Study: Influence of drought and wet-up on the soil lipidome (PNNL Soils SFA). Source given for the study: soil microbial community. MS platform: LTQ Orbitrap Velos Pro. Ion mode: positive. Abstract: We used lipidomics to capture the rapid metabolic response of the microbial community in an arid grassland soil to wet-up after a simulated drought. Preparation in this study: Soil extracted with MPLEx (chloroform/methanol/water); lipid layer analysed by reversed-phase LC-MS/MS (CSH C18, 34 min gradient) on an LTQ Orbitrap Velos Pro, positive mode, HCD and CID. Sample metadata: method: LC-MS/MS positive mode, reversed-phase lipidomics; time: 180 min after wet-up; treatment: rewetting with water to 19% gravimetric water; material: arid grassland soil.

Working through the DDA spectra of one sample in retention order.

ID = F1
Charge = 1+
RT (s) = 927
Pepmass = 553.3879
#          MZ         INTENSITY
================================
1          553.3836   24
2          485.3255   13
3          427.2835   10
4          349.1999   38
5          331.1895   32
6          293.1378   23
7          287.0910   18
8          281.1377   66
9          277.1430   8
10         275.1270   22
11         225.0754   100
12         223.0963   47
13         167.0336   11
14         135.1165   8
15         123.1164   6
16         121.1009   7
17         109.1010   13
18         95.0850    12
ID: Ion C35H53O5+, likely [M+H]+ of C35H52O5; structure open. Likely class: Prenol lipids.
Peak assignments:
  m/z 95.0850 C7H11+
  m/z 109.1010 C8H13+
  m/z 121.1009 C9H13+
  m/z 123.1164 C9H15+
  m/z 135.1165 C10H15+
  m/z 167.0336 C8H7O4+
  m/z 223.0963 C12H15O4+
  m/z 225.0754 C11H13O5+
  m/z 275.1270 C16H19O4+
  m/z 277.1430 C16H21O4+
  m/z 281.1377 C15H21O5+
  m/z 287.0910 C16H15O5+
  m/z 293.1378 C16H21O5+
  m/z 331.1895 C20H27O4+
  m/z 349.1999 C20H29O5+
  m/z 427.2835 C27H39O4+
  m/z 485.3255 C30H45O5+ loss of C5H8
  m/z 553.3836 C35H53O5+ (precursor)

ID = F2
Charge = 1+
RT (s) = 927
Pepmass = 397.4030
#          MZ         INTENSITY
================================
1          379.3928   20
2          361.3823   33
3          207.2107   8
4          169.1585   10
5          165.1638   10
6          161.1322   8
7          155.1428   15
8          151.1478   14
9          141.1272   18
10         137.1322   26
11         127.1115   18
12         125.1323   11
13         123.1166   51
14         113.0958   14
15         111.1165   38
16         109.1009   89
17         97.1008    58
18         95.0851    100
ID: Ion C26H53O2+, likely [M+H]+ of C26H52O2; structure open.
Peak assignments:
  m/z 95.0851 C7H11+
  m/z 97.1008 C7H13+
  m/z 109.1009 C8H13+
  m/z 111.1165 C8H15+
  m/z 113.0958 C7H13O+
  m/z 123.1166 C9H15+
  m/z 125.1323 C9H17+
  m/z 127.1115 C8H15O+
  m/z 137.1322 C10H17+
  m/z 141.1272 C9H17O+
  m/z 151.1478 C11H19+
  m/z 155.1428 C10H19O+
  m/z 165.1638 C12H21+
  m/z 169.1585 C11H21O+
  m/z 207.2107 C15H27+
  m/z 361.3823 C26H49+ loss of 2 H2O
  m/z 379.3928 C26H51O+ loss of H2O

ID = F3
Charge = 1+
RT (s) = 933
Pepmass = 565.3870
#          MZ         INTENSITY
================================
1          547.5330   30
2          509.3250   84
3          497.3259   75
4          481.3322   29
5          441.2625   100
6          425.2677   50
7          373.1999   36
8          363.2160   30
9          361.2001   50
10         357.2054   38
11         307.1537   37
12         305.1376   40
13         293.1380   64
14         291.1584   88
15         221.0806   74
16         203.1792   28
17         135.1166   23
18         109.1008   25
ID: Ion formula C36H53O5+; adduct and structure open. Likely class: Prenol lipids.
Peak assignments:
  m/z 109.1008 C8H13+
  m/z 135.1166 C10H15+
  m/z 203.1792 C15H23+
  m/z 221.0806 C12H13O4+
  m/z 291.1584 C17H23O4+
  m/z 293.1380 C16H21O5+
  m/z 305.1376 C17H21O5+
  m/z 307.1537 C17H23O5+
  m/z 357.2054 C22H29O4+
  m/z 361.2001 C21H29O5+
  m/z 363.2160 C21H31O5+
  m/z 373.1999 C22H29O5+
  m/z 425.2677 C27H37O4+
  m/z 441.2625 C27H37O5+
  m/z 497.3259 C31H45O5+ loss of C5H8
  m/z 509.3250 C32H45O5+ loss of C4H8

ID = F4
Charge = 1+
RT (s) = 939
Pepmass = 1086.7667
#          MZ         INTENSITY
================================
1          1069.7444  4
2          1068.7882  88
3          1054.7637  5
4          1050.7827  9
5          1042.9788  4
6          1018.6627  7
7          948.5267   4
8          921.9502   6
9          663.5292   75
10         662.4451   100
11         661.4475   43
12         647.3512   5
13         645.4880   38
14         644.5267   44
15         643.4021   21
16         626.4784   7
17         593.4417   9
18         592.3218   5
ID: Not annotated.

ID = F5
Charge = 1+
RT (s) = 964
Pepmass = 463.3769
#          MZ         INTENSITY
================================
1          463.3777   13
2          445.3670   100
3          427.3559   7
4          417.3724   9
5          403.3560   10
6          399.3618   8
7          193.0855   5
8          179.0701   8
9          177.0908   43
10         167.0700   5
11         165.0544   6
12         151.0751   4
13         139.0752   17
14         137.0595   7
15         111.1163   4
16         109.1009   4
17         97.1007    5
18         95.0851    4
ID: Ion C29H51O4+, likely [M+H]+ of C29H50O4; structure open.
Ranked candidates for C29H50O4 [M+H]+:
  CC1=C(C)C(=O)C2(CCC(C)(O)CCCC(C)CCCC(C)CCCC(C)C)OC2(C)C1=O, p=0.12
  Alpha-Tocospiro A, CC(=O)C1(O)C(C)=C(C)C(=O)C12CCC(C)(CCCC(C)CCCC(C)CCCC(C)C)O2, p=0.11
  CC1=C(CCC(C)(O)CCCC(C)CCCC(C)CCCC(C)C)C(=O)C2(C)OC2(C)C1=O, p=0.11
  CC(=O)C12OC(C)(CCCC(C)CCCC(C)CCCC(C)C)CCC1(O)C(=O)C(C)=C2C, p=0.05
  CC1=C2CCC(C)(CCCC(C)CCCC(C)CCCC(C)C)OC23OC3(C)C(C)(O)C1=O, p=0.03
  not listed, p=0.58
Peak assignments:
  m/z 97.1007 C7H13+
  m/z 137.0595 C8H9O2+
  m/z 139.0752 C8H11O2+
  m/z 151.0751 C9H11O2+
  m/z 165.0544 C9H9O3+
  m/z 167.0700 C9H11O3+
  m/z 177.0908 C11H13O2+
  m/z 179.0701 C10H11O3+
  m/z 193.0855 C11H13O3+
  m/z 399.3618 C28H47O+ loss of CH2O2 + H2O
  m/z 403.3560 C27H47O2+ loss of C2H4O2
  m/z 417.3724 C28H49O2+ loss of CH2O2
  m/z 427.3559 C29H47O2+ loss of 2 H2O
  m/z 445.3670 C29H49O3+ loss of H2O
  m/z 463.3777 C29H51O4+ (precursor)

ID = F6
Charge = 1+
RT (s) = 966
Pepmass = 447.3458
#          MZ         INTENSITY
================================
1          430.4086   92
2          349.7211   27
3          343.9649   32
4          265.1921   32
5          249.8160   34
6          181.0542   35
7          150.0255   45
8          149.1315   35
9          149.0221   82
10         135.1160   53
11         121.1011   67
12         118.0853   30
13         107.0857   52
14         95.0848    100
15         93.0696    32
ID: Ion formula C28H47O4+; adduct and structure open.
Peak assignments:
  m/z 93.0696 C7H9+
  m/z 95.0848 C7H11+
  m/z 107.0857 C8H11+
  m/z 121.1011 C9H13+
  m/z 135.1160 C10H15+
  m/z 149.0221 C8H5O3+
  m/z 149.1315 C11H17+

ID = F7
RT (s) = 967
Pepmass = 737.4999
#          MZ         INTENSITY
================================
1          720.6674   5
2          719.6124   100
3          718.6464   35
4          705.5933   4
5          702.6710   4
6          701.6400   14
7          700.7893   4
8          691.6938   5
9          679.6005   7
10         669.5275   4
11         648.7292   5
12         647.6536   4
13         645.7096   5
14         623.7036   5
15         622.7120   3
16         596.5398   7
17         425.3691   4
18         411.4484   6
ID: Not annotated.

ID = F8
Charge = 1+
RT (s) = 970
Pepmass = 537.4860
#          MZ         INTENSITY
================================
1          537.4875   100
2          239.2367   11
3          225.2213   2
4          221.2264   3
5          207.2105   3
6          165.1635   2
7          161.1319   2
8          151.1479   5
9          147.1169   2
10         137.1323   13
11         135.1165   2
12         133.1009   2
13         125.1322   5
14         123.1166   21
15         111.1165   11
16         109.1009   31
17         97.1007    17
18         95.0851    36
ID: Ion formula C34H65O4+; adduct and structure open. Likely class: Glycerolipids.
Peak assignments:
  m/z 95.0851 C7H11+
  m/z 97.1007 C7H13+
  m/z 109.1009 C8H13+
  m/z 111.1165 C8H15+
  m/z 123.1166 C9H15+
  m/z 125.1322 C9H17+
  m/z 133.1009 C10H13+
  m/z 135.1165 C10H15+
  m/z 137.1323 C10H17+
  m/z 147.1169 C11H15+
  m/z 151.1479 C11H19+
  m/z 161.1319 C12H17+
  m/z 165.1635 C12H21+
  m/z 207.2105 C15H27+
  m/z 221.2264 C16H29+
  m/z 225.2213 C15H29O+
  m/z 239.2367 C16H31O+
  m/z 537.4875 C34H65O4+ (precursor)

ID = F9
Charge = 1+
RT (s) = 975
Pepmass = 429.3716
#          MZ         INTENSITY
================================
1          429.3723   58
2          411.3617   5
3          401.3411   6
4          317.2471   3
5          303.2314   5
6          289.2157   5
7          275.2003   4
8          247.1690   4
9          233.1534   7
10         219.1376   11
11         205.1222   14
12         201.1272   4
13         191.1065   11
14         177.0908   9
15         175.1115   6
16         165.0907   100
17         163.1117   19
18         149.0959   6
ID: Ion formula C29H49O2+; adduct and structure open.
Peak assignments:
  m/z 149.0959 C10H13O+
  m/z 163.1117 C11H15O+
  m/z 165.0907 C10H13O2+
  m/z 175.1115 C12H15O+
  m/z 177.0908 C11H13O2+
  m/z 191.1065 C12H15O2+
  m/z 201.1272 C14H17O+
  m/z 205.1222 C13H17O2+
  m/z 219.1376 C14H19O2+
  m/z 233.1534 C15H21O2+
  m/z 247.1690 C16H23O2+
  m/z 275.2003 C18H27O2+
  m/z 289.2157 C19H29O2+
  m/z 303.2314 C20H31O2+
  m/z 401.3411 C27H45O2+ loss of C2H4
  m/z 411.3617 C29H47O+ loss of H2O
  m/z 429.3723 C29H49O2+ (precursor)

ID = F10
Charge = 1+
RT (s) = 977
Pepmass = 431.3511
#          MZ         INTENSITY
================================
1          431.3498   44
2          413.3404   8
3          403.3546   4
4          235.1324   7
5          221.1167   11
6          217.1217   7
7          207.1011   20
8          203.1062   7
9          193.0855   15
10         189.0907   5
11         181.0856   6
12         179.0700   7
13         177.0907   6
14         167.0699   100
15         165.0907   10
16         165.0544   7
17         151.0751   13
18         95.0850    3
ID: Ion formula C28H47O3+; adduct and structure open.
Peak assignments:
  m/z 151.0751 C9H11O2+
  m/z 165.0544 C9H9O3+
  m/z 165.0907 C10H13O2+
  m/z 167.0699 C9H11O3+
  m/z 177.0907 C11H13O2+
  m/z 179.0700 C10H11O3+
  m/z 181.0856 C10H13O3+
  m/z 189.0907 C12H13O2+
  m/z 193.0855 C11H13O3+
  m/z 203.1062 C13H15O2+
  m/z 207.1011 C12H15O3+
  m/z 217.1217 C14H17O2+
  m/z 221.1167 C13H17O3+
  m/z 235.1324 C14H19O3+
  m/z 413.3404 C28H45O2+ loss of H2O
  m/z 431.3498 C28H47O3+ (precursor)

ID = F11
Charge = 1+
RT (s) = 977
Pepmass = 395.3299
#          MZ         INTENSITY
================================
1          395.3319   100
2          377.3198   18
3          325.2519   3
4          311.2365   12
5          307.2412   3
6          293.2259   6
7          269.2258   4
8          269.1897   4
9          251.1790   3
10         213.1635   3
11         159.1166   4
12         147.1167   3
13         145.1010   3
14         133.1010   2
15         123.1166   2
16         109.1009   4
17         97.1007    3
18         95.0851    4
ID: Ion formula C28H43O+; adduct and structure open. Likely class: Steroids and steroid derivatives.
Peak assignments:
  m/z 95.0851 C7H11+
  m/z 97.1007 C7H13+
  m/z 109.1009 C8H13+
  m/z 123.1166 C9H15+
  m/z 133.1010 C10H13+
  m/z 145.1010 C11H13+
  m/z 147.1167 C11H15+
  m/z 159.1166 C12H15+
  m/z 213.1635 C16H21+
  m/z 251.1790 C19H23+
  m/z 269.1897 C19H25O+
  m/z 269.2258 C20H29+
  m/z 293.2259 C22H29+
  m/z 307.2412 C23H31+ loss of C5H12O
  m/z 311.2365 C22H31O+ loss of C6H12
  m/z 325.2519 C23H33O+ loss of C5H10
  m/z 377.3198 C28H41+ loss of H2O
  m/z 395.3319 C28H43O+ (precursor)

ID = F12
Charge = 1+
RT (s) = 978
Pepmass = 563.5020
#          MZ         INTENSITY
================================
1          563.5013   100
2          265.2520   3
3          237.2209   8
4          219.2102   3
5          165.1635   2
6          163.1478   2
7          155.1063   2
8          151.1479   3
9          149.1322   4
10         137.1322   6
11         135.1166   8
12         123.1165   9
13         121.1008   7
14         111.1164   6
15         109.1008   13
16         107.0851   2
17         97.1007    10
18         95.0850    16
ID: Ion formula C36H67O4+; adduct and structure open. Likely class: Glycerolipids.
Peak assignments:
  m/z 95.0850 C7H11+
  m/z 97.1007 C7H13+
  m/z 107.0851 C8H11+
  m/z 109.1008 C8H13+
  m/z 111.1164 C8H15+
  m/z 121.1008 C9H13+
  m/z 123.1165 C9H15+
  m/z 135.1166 C10H15+
  m/z 137.1322 C10H17+
  m/z 149.1322 C11H17+
  m/z 151.1479 C11H19+
  m/z 155.1063 C9H15O2+
  m/z 163.1478 C12H19+
  m/z 165.1635 C12H21+
  m/z 219.2102 C16H27+
  m/z 237.2209 C16H29O+
  m/z 265.2520 C18H33O+
  m/z 563.5013 C36H67O4+ (precursor)

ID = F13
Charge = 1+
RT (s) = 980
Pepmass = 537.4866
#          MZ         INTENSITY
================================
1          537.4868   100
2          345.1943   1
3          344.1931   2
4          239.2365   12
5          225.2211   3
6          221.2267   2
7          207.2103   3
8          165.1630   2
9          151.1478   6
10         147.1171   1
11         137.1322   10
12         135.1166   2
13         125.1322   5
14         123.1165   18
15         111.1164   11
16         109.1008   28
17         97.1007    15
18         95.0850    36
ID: Ion formula C34H65O4+; adduct and structure open. Likely class: Glycerolipids.
Peak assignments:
  m/z 95.0850 C7H11+
  m/z 97.1007 C7H13+
  m/z 109.1008 C8H13+
  m/z 111.1164 C8H15+
  m/z 123.1165 C9H15+
  m/z 125.1322 C9H17+
  m/z 135.1166 C10H15+
  m/z 137.1322 C10H17+
  m/z 147.1171 C11H15+
  m/z 151.1478 C11H19+
  m/z 165.1630 C12H21+
  m/z 207.2103 C15H27+
  m/z 221.2267 C16H29+
  m/z 225.2211 C15H29O+
  m/z 239.2365 C16H31O+
  m/z 537.4868 C34H65O4+ (precursor)

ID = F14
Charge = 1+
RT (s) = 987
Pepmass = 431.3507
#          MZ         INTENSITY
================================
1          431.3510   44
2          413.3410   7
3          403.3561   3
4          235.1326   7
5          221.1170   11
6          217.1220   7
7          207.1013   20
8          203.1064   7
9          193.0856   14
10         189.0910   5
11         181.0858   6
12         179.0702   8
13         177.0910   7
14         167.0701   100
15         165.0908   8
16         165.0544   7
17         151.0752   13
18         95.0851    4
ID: Ion formula C28H47O3+; adduct and structure open.
Peak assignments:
  m/z 151.0752 C9H11O2+
  m/z 165.0544 C9H9O3+
  m/z 165.0908 C10H13O2+
  m/z 167.0701 C9H11O3+
  m/z 177.0910 C11H13O2+
  m/z 179.0702 C10H11O3+
  m/z 181.0858 C10H13O3+
  m/z 189.0910 C12H13O2+
  m/z 193.0856 C11H13O3+
  m/z 203.1064 C13H15O2+
  m/z 207.1013 C12H15O3+
  m/z 217.1220 C14H17O2+
  m/z 221.1170 C13H17O3+
  m/z 235.1326 C14H19O3+
  m/z 413.3410 C28H45O2+ loss of H2O
  m/z 431.3510 C28H47O3+ (precursor)

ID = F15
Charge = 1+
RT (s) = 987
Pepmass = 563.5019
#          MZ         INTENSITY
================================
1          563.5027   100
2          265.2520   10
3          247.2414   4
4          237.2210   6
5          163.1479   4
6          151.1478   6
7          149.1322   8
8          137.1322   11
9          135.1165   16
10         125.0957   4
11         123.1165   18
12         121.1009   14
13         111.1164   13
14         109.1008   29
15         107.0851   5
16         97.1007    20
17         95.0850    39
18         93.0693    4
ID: Ion formula C36H67O4+; adduct and structure open. Likely class: Glycerolipids.
Peak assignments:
  m/z 93.0693 C7H9+
  m/z 95.0850 C7H11+
  m/z 97.1007 C7H13+
  m/z 107.0851 C8H11+
  m/z 109.1008 C8H13+
  m/z 111.1164 C8H15+
  m/z 121.1009 C9H13+
  m/z 123.1165 C9H15+
  m/z 125.0957 C8H13O+
  m/z 135.1165 C10H15+
  m/z 137.1322 C10H17+
  m/z 149.1322 C11H17+
  m/z 151.1478 C11H19+
  m/z 163.1479 C12H19+
  m/z 237.2210 C16H29O+
  m/z 247.2414 C18H31+
  m/z 265.2520 C18H33O+
  m/z 563.5027 C36H67O4+ (precursor)

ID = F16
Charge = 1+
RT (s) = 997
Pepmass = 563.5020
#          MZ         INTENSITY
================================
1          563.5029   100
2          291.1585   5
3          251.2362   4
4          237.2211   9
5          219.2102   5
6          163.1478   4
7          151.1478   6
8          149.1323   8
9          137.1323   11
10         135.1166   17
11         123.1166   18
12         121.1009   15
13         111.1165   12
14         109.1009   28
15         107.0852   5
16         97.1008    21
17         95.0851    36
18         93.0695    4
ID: Ion formula C36H67O4+; adduct and structure open. Likely class: Glycerolipids.
Peak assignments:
  m/z 93.0695 C7H9+
  m/z 95.0851 C7H11+
  m/z 97.1008 C7H13+
  m/z 107.0852 C8H11+
  m/z 109.1009 C8H13+
  m/z 111.1165 C8H15+
  m/z 121.1009 C9H13+
  m/z 123.1166 C9H15+
  m/z 135.1166 C10H15+
  m/z 137.1323 C10H17+
  m/z 149.1323 C11H17+
  m/z 151.1478 C11H19+
  m/z 163.1478 C12H19+
  m/z 219.2102 C16H27+
  m/z 237.2211 C16H29O+
  m/z 251.2362 C17H31O+
  m/z 563.5029 C36H67O4+ (precursor)

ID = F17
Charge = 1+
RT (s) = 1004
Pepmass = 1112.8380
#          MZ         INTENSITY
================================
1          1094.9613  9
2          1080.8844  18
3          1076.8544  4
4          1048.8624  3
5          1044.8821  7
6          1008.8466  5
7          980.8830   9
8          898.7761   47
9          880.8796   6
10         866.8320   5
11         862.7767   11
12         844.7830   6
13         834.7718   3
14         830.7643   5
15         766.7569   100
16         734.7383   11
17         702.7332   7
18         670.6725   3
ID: No confident match or formula.

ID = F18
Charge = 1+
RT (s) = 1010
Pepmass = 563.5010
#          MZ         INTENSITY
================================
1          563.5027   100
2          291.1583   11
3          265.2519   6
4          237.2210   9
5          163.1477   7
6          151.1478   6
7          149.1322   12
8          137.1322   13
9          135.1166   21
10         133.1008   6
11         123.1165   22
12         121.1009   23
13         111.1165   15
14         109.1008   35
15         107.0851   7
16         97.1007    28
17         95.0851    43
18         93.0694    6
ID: Ion formula C36H67O4+; adduct and structure open. Likely class: Glycerolipids.
Peak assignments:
  m/z 93.0694 C7H9+
  m/z 95.0851 C7H11+
  m/z 97.1007 C7H13+
  m/z 107.0851 C8H11+
  m/z 109.1008 C8H13+
  m/z 111.1165 C8H15+
  m/z 121.1009 C9H13+
  m/z 123.1165 C9H15+
  m/z 133.1008 C10H13+
  m/z 135.1166 C10H15+
  m/z 137.1322 C10H17+
  m/z 149.1322 C11H17+
  m/z 151.1478 C11H19+
  m/z 163.1477 C12H19+
  m/z 237.2210 C16H29O+
  m/z 265.2519 C18H33O+
  m/z 563.5027 C36H67O4+ (precursor)

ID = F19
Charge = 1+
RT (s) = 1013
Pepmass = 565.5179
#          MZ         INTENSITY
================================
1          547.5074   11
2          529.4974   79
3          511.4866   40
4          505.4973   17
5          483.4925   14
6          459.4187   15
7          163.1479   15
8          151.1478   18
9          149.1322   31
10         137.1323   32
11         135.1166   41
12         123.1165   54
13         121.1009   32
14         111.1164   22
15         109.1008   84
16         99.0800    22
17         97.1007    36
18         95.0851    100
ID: Ion formula C36H69O4+; adduct and structure open.
Peak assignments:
  m/z 95.0851 C7H11+
  m/z 97.1007 C7H13+
  m/z 99.0800 C6H11O+
  m/z 109.1008 C8H13+
  m/z 111.1164 C8H15+
  m/z 121.1009 C9H13+
  m/z 123.1165 C9H15+
  m/z 135.1166 C10H15+
  m/z 137.1323 C10H17+
  m/z 149.1322 C11H17+
  m/z 151.1478 C11H19+
  m/z 163.1479 C12H19+
  m/z 483.4925 C35H63+ loss of CH6O4
  m/z 505.4973 C34H65O2+ loss of C2H4O2
  m/z 511.4866 C36H63O+ loss of 3 H2O
  m/z 529.4974 C36H65O2+ loss of 2 H2O
  m/z 547.5074 C36H67O3+ loss of H2O

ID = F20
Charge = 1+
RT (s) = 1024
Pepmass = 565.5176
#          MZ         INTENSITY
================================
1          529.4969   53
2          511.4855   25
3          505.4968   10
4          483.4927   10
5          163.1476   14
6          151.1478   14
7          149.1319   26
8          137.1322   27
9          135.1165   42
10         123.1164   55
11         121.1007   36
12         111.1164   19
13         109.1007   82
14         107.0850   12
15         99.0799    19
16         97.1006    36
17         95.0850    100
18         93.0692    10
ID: Ion formula C36H69O4+; adduct and structure open. Likely class: Fatty Acyls.
Peak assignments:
  m/z 93.0692 C7H9+
  m/z 95.0850 C7H11+
  m/z 97.1006 C7H13+
  m/z 99.0799 C6H11O+
  m/z 107.0850 C8H11+
  m/z 109.1007 C8H13+
  m/z 111.1164 C8H15+
  m/z 121.1007 C9H13+
  m/z 123.1164 C9H15+
  m/z 135.1165 C10H15+
  m/z 137.1322 C10H17+
  m/z 149.1319 C11H17+
  m/z 151.1478 C11H19+
  m/z 163.1476 C12H19+
  m/z 483.4927 C35H63+ loss of CH6O4
  m/z 505.4968 C34H65O2+ loss of C2H4O2
  m/z 511.4855 C36H63O+ loss of 3 H2O
  m/z 529.4969 C36H65O2+ loss of 2 H2O

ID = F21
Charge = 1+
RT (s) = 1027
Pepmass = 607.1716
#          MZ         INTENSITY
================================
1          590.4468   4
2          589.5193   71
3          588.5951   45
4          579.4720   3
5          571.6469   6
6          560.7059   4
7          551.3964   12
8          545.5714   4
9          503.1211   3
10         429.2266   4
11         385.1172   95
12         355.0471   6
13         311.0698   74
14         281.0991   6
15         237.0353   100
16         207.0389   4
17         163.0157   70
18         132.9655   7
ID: No annotation.

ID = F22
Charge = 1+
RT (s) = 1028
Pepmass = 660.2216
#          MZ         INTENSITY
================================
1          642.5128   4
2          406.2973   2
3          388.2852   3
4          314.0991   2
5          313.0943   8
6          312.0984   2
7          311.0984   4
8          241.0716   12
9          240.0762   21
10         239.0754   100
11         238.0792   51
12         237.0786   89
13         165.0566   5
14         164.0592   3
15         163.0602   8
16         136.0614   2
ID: Unassigned.

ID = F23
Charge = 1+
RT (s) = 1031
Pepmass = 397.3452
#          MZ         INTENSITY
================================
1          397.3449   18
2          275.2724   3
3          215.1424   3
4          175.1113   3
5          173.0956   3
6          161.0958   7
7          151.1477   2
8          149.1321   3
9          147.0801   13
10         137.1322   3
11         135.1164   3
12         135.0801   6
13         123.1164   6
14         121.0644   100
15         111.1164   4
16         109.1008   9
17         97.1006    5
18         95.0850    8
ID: Ion formula probably C28H45O+.
Peak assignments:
  m/z 95.0850 C7H11+
  m/z 97.1006 C7H13+
  m/z 109.1008 C8H13+
  m/z 121.0644 C8H9O+
  m/z 123.1164 C9H15+
  m/z 135.0801 C9H11O+
  m/z 147.0801 C10H11O+
  m/z 161.0958 C11H13O+
  m/z 397.3449 C28H45O+ (precursor)

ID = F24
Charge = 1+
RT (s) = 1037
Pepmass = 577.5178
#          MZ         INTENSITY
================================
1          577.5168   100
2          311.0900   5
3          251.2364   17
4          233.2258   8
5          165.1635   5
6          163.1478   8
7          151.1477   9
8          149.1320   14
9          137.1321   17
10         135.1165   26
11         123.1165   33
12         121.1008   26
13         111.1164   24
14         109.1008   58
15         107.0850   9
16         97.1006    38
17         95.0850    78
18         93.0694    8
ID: Ion formula C37H69O4+; adduct and structure open. Likely class: Glycerolipids.
Peak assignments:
  m/z 93.0694 C7H9+
  m/z 95.0850 C7H11+
  m/z 97.1006 C7H13+
  m/z 107.0850 C8H11+
  m/z 109.1008 C8H13+
  m/z 111.1164 C8H15+
  m/z 121.1008 C9H13+
  m/z 123.1165 C9H15+
  m/z 135.1165 C10H15+
  m/z 137.1321 C10H17+
  m/z 149.1320 C11H17+
  m/z 151.1477 C11H19+
  m/z 163.1478 C12H19+
  m/z 165.1635 C12H21+
  m/z 233.2258 C17H29+
  m/z 251.2364 C17H31O+
  m/z 577.5168 C37H69O4+ (precursor)

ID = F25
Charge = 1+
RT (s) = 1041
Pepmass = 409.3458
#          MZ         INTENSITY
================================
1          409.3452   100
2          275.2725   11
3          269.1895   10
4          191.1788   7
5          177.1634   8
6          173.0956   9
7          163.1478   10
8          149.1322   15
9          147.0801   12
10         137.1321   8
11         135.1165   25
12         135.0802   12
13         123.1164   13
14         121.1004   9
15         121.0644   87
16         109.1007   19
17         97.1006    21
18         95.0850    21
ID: Ion formula C29H45O+; adduct and structure open. Likely class: Steroids and steroid derivatives.
Peak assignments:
  m/z 95.0850 C7H11+
  m/z 97.1006 C7H13+
  m/z 109.1007 C8H13+
  m/z 121.0644 C8H9O+
  m/z 121.1004 C9H13+
  m/z 123.1164 C9H15+
  m/z 135.0802 C9H11O+
  m/z 135.1165 C10H15+
  m/z 137.1321 C10H17+
  m/z 147.0801 C10H11O+
  m/z 149.1322 C11H17+
  m/z 163.1478 C12H19+
  m/z 173.0956 C12H13O+
  m/z 177.1634 C13H21+
  m/z 191.1788 C14H23+
  m/z 269.1895 C19H25O+
  m/z 275.2725 C20H35+
  m/z 409.3452 C29H45O+ (precursor)

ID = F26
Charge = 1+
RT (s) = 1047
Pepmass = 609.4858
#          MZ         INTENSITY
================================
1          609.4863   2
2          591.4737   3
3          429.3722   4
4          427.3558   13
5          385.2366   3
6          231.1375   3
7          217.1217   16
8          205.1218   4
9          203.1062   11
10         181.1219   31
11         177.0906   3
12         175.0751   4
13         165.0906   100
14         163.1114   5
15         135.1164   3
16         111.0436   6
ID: Ion formula probably C40H65O4+.
Peak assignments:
  m/z 111.0436 C6H7O2+
  m/z 163.1114 C11H15O+
  m/z 165.0906 C10H13O2+
  m/z 181.1219 C11H17O2+
  m/z 203.1062 C13H15O2+
  m/z 217.1217 C14H17O2+
  m/z 427.3558 C29H47O2+
  m/z 609.4863 C40H65O4+ (precursor)

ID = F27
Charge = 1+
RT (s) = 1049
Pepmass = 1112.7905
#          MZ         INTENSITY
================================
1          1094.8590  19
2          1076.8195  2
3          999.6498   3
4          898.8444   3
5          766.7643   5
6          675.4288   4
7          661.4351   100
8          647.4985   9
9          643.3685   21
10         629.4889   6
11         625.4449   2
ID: Unknown.

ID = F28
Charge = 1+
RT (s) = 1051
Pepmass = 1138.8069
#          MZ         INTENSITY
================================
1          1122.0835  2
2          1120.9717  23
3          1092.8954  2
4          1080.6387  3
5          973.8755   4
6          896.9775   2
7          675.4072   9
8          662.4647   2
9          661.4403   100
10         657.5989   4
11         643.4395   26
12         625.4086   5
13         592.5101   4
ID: No confident match or formula.

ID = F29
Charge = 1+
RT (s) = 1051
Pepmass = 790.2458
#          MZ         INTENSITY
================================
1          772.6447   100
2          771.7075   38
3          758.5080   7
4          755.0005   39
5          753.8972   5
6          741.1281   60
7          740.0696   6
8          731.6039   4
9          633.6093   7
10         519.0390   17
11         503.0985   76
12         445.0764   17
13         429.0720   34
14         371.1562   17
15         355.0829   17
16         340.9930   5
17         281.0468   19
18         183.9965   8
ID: Unknown.
